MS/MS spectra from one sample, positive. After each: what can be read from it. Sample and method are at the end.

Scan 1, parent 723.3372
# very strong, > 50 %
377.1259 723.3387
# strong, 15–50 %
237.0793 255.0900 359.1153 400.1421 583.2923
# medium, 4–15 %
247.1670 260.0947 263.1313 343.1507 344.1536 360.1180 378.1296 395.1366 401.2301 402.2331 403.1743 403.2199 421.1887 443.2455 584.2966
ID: Unassigned. tR 272 s.

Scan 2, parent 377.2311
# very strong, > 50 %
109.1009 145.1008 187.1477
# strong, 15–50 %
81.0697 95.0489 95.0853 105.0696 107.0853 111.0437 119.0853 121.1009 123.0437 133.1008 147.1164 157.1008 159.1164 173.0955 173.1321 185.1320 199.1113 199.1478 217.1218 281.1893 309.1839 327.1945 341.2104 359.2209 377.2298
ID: The ion is C22H33O5+. Likely class: Prenol lipids. (p = 1.00). tR 276 s.

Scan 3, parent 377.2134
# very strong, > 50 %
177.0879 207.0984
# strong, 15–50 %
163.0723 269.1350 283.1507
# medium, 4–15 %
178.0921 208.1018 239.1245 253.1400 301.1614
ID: Level 2: C14H28N6O6 | [M+H]+ | N(COC)(COC)c1nc(N(CO)COC)nc(N(COC)COC)n1. tR 262 s.

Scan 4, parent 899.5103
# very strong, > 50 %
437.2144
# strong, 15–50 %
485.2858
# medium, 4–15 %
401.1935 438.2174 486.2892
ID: Not annotated. tR 275 s.

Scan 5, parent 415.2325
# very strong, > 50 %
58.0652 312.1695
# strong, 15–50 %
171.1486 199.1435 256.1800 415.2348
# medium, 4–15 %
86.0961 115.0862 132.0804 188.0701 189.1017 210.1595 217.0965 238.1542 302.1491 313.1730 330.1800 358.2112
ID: Main product ions: 312.1695 C18H22N3O2+, 256.1800 C16H22N3+, 199.1435 C10H19N2O2+, 189.1017 C11H13N2O+, 171.1486 C9H19N2O+, 58.0652 C3H8N+. Tentoxin, C22H30N4O4, [M+H]+, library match (level 2). SMILES CC(C)CC1NC(=O)C(C)N(C)C(=O)CNC(=O)C(=Cc2ccccc2)N(C)C1=O No standard was run, so an isomer is possible. Belongs to Organic acids and derivatives > Carboxylic acids and derivatives. tR 272 s.

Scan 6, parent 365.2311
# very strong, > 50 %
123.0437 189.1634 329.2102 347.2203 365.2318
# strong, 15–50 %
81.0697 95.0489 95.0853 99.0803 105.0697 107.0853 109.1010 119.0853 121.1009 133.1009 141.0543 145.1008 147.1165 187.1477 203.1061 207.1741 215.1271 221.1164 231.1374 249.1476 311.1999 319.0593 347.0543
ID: The ion is C21H33O5+. (p = 1.00). tR 265 s.

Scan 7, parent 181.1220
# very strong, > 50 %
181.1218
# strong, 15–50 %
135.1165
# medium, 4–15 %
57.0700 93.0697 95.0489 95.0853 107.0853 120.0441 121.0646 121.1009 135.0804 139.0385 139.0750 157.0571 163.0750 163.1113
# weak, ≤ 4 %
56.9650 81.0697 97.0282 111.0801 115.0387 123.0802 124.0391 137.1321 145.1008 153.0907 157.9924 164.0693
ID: Fragment formulas: 163.1113 C11H15O+, 135.1165 C10H15+, 107.0853 C8H11+, 95.0853 C7H11+, 95.0489 C6H7O+, 93.0697 C7H9+. The ion is C11H17O2+. (p = 1.00). tR 277 s.

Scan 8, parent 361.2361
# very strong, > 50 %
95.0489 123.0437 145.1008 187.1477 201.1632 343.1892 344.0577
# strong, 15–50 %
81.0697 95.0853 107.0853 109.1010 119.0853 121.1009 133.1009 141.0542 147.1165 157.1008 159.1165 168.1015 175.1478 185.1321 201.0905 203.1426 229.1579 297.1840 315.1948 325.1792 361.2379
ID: The ion is C22H33O4+. (p = 1.00). tR 274 s.

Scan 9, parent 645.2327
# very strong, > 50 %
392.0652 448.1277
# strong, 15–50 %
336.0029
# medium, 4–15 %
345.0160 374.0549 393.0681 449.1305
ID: No confident match or formula. tR 265 s.

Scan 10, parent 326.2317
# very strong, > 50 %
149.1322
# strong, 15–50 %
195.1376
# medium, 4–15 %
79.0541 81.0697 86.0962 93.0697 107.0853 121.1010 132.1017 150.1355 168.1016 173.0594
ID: The ion is C18H32NO4+. (p = 1.00). tR 267 s.

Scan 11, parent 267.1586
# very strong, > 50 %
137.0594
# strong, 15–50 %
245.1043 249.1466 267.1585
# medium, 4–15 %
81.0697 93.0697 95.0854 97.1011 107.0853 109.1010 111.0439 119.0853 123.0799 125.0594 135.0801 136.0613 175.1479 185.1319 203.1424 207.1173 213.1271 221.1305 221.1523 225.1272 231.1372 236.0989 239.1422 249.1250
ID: Fragment formulas: 203.1424 C14H19O+, 137.0594 C8H9O2+, 111.0439 C6H7O2+, 107.0853 C8H11+. The ion is C15H23O4+. (p = 1.00). tR 273 s.

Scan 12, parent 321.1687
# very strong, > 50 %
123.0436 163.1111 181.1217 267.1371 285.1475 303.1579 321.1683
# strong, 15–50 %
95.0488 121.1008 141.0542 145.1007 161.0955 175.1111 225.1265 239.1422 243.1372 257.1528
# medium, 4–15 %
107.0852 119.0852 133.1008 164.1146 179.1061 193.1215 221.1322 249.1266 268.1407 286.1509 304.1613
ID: Ion C18H25O5+, likely [M+H]+ of C18H24O5; structure open. (p = 0.97). tR 269 s.
Candidates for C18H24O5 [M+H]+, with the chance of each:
CC12CCC3C(CCC4(O)C(O)C(=O)C=CC34O)C1CCC2=O: 4%
Tricycloalternarene L, CC(CCC(=O)O)C1=CCC2(C)OC3=C(CC12)C(=O)CCC3O: 3%
Tricycloalternarene a, CC(CCC(=O)O)C1=CCC2(C)OC3=C(CC12)C(=O)C(O)CC3: 3%
something else: 90%

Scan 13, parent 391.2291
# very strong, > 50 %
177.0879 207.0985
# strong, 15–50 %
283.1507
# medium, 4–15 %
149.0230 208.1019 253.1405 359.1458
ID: [M+H]+, C15H30N6O6, COCN(COC)c1nc(N(COC)COC)nc(N(COC)COC)n1, Hexa(methoxymethyl)melamine [level 2]. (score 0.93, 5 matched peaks). tR 262 s.

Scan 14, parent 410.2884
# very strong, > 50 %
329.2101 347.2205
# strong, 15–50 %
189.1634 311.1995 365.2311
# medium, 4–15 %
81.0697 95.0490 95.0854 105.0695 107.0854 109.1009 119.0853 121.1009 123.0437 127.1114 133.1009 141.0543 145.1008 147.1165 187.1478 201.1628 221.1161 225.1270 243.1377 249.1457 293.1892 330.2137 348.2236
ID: Ion C23H40NO5+, likely [M+NH4]+ of C23H36O5; structure open. Likely class: Prenol lipids. (p = 0.96). tR 270 s.

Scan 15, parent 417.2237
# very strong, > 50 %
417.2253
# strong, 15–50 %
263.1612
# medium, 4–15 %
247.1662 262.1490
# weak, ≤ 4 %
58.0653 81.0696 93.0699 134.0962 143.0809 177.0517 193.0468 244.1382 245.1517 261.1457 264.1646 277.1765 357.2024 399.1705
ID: Ion C22H34NaO6+, likely [M+Na]+ of C22H34O6; structure open. (p = 0.95). tR 261 s.

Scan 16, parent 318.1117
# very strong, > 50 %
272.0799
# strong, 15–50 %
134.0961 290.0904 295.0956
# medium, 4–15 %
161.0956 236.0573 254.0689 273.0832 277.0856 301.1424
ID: No confident match or formula. tR 263 s.

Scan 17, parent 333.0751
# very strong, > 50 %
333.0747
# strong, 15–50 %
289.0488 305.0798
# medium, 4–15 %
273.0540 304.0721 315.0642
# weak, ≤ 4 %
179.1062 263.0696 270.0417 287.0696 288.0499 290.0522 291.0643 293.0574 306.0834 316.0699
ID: The ion is C20H13O5+. (p = 0.99). tR 263 s.
Candidates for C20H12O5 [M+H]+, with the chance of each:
O=C1CCC(O)=c2c1c(O)cc1c3ccc(O)c4c3-c(ccc4=O)c21: 22%
1,4,9-trihydroxy-1,2-dihydroperylene-3,10-dione, O=c1ccc2c3c(c4ccc(O)c5c(=O)ccc2c45)C(O)CC(O)=c13: 20%
Halenaquinone, CC12CCC(=O)c3coc(c31)C(=O)c1cc3c(cc12)C(=O)C=CC3=O: 7%
something else: 51%

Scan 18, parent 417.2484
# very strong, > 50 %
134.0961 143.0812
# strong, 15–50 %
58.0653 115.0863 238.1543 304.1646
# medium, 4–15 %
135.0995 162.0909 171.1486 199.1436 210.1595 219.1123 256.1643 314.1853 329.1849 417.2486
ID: Ion C22H33N4O4+, likely [M+H]+ of C22H32N4O4; structure open. Likely class: Carboxylic acids and derivatives. (p = 1.00). tR 277 s.
Candidates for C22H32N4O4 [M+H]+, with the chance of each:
CC(C)CC1N=C(O)C(C)N(C)C(=O)CN=C(O)C(Cc2ccccc2)N(C)C1=O: 14%
CC(C)CC1NC(=O)C(Cc2ccccc2)N(C)C(=O)CNC(=O)C(C)N(C)C1=O (in silico): 3%
something else: 83%

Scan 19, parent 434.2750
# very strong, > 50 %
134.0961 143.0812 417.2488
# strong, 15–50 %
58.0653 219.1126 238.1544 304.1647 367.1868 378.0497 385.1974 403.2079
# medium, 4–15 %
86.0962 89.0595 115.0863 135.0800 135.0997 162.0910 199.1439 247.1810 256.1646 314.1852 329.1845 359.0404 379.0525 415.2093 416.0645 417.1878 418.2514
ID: Ion C22H36N5O4+, likely [M+NH4]+ of C22H32N4O4; structure open. Likely class: Carboxylic acids and derivatives. (p = 0.97). tR 277 s.

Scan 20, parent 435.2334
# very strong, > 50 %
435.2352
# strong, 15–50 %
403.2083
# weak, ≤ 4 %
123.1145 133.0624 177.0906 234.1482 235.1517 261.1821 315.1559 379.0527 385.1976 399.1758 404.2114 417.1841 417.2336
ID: Peaks explained: 403.2083 C21H32NaO6+, 315.1559 C17H24NaO4+, 177.0906 C11H13O2+. Ion C22H36NaO7+, likely [M+Na]+ of C22H36O7; structure open. (p = 0.96). tR 259 s.

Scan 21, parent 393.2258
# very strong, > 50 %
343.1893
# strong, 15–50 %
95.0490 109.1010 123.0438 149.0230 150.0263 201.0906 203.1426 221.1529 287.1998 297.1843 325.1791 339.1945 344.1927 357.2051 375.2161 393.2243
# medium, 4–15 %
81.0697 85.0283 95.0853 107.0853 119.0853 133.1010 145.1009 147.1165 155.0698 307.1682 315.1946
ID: The ion is C22H33O6+. Likely class: Prenol lipids. (p = 1.00). tR 275 s.

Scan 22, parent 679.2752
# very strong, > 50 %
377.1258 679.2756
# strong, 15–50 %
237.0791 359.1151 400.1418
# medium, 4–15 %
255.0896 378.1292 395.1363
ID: Unknown. tR 271 s.

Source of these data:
Source: Alternaria
Instrument: Q Exactive
This injection: extract: ethyl acetate; method: C18 reverse phase, positive ESI, Q Exactive; material: fungal culture extract; time: 3 weeks
Data set: Chemical and Genetic Fungal Diversity
Tags: LCMS, ALTERNARIA
Accession: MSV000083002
